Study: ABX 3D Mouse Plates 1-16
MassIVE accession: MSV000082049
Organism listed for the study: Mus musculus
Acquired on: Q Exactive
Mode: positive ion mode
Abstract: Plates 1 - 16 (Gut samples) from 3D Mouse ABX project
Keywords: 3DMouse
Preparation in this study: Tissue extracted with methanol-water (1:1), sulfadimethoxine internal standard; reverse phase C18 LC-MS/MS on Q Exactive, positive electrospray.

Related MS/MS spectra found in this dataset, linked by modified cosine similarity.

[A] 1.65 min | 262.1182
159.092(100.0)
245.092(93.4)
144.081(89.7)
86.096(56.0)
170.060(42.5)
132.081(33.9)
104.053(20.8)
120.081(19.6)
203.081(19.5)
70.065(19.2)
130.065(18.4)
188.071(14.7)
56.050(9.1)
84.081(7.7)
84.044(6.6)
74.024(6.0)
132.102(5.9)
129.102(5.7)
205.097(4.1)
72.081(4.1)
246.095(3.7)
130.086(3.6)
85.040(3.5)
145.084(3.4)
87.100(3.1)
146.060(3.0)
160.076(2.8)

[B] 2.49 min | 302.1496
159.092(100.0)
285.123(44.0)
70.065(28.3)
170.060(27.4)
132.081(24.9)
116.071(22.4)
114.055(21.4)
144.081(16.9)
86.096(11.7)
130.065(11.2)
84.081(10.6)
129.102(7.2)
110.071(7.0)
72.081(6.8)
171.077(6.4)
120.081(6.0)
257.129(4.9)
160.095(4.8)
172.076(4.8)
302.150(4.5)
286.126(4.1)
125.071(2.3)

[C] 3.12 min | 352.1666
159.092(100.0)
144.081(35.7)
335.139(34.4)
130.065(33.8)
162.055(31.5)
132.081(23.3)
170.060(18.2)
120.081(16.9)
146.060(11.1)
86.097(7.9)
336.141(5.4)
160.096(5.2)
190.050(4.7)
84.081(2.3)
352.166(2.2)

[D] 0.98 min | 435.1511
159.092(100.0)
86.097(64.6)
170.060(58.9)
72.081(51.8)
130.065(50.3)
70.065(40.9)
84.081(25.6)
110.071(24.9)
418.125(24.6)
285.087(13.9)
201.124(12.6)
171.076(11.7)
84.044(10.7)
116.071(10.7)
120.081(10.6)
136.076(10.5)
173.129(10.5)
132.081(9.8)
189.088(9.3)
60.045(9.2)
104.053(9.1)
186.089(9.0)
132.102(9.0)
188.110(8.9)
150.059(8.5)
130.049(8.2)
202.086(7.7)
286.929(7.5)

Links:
A to B: +40.031, +C3H4
B to C: +50.017, +C4H2
B to D: +133.002, +C3H3NO5

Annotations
B: C16H19N3O3, [M+H]+: trp-pro or an isomer (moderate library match). c1[nH]c2ccccc2c1CC(N)C(=O)N1CCCC1C(=O)O
A: Level 3: C13H15N3O3 | [M+H]+ | Trp-gly or isomer | NC(Cc1c[nH]c2ccccc12)C(=O)NCC(=O)O
C: [M+H]+, C20H21N3O3, NC(Cc1c[nH]c2ccccc12)C(=O)NC(Cc1ccccc1)C(=O)O, Trp-Phe [level 2]
D: Ion formula C19H23N4O8+; adduct and structure open.
